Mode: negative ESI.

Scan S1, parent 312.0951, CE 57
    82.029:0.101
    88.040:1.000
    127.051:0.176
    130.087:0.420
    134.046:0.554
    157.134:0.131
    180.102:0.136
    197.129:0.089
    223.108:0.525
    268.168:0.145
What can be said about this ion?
Ion formula C11H14N5O6-; adduct and structure open. Observed at 114 s.
Assigned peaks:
- 127.051 C5H7N2O2-
- 88.040 C3H6NO2-
- 82.029 C4H4NO-

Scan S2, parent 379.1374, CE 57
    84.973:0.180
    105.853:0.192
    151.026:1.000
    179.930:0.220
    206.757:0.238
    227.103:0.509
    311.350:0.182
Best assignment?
Unknown. Observed at 114 s.

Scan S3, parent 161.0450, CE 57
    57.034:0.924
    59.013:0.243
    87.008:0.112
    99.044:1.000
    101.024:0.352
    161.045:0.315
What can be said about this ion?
Ion formula C6H9O5-; adduct and structure open. Likely class: Fatty Acyls. Observed at 115 s.
Assigned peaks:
- 161.045 C6H9O5- (precursor)
- 101.024 C4H5O3- loss of C2H4O2
- 99.044 C5H7O2- loss of CH2O3
- 87.008 C3H3O3- loss of C3H6O2
- 59.013 C2H3O2-
- 57.034 C3H5O-

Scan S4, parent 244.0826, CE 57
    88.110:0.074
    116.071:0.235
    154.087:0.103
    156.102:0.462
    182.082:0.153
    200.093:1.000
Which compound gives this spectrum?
Likely formula C10H15NO6 ([M-H]-, ion C10H14NO6-). Likely class: Carboxylic acids and derivatives. Observed at 115 s.
Assigned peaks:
- 200.093 C9H14NO4- loss of CO2
- 182.082 C9H12NO3- loss of CH2O3
- 156.102 C8H14NO2- loss of C2O4
- 154.087 C8H12NO2- loss of C2H2O4
- 116.071 C5H10NO2-

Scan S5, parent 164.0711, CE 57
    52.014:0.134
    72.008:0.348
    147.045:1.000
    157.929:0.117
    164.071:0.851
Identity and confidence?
Likely formula C9H11NO2 ([M-H]-, ion C9H10NO2-). Observed at 117 s.
Assigned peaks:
- 164.071 C9H10NO2- (precursor)
- 147.045 C9H7O2- loss of NH3
- 72.008 C2H2NO2- loss of C7H8
Chance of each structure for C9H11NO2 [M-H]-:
- Phenylalanine, NC(Cc1ccccc1)C(=O)O: 0.36
- something else: 0.64

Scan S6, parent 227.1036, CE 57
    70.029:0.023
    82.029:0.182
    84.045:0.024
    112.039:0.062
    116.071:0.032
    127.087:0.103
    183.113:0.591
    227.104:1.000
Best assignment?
Ion formula C10H15N2O4-; adduct and structure open. Likely class: Carboxylic acids and derivatives. Observed at 119 s.
Assigned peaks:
- 227.104 C10H15N2O4- (precursor)
- 183.113 C9H15N2O2- loss of CO2
- 127.087 C6H11N2O-
- 116.071 C5H10NO2-
- 112.039 C5H6NO2-
- 82.029 C4H4NO-

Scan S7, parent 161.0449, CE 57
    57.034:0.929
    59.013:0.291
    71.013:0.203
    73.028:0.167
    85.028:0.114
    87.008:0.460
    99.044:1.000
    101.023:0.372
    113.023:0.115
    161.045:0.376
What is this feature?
Tentative: Meglutol (C6H10O5, [M-H]-), CC(O)(CC(=O)O)CC(=O)O, or a close isomer. Class: Fatty Acyls. Observed at 120 s.
Assigned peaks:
- 161.045 C6H9O5- (precursor)
- 101.023 C4H5O3- loss of C2H4O2
- 99.044 C5H7O2- loss of CH2O3
- 73.028 C3H5O2- loss of C3H4O3
- 59.013 C2H3O2-
- 57.034 C3H5O-

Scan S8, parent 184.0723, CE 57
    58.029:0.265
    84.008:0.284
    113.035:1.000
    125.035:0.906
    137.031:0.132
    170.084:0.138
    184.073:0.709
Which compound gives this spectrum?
Ion formula C7H10N3O3-; adduct and structure open. Likely class: Carboxylic acids and derivatives. Observed at 121 s.
Assigned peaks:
- 184.073 C7H10N3O3- (precursor)
- 125.035 C5H5N2O2- loss of C2H5NO
- 113.035 C4H5N2O2- loss of C3H5NO
- 84.008 C3H2NO2-
- 58.029 C2H4NO-

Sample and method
Mass spectrometer: Thermo Q Exactive HF hybrid Orbitrap
Material: bacterial growth medium
Medium: Brain Heart Infusion
Run type: medium control
Dose: 20 µM
Treatment: Enalaprilmaleate
Sample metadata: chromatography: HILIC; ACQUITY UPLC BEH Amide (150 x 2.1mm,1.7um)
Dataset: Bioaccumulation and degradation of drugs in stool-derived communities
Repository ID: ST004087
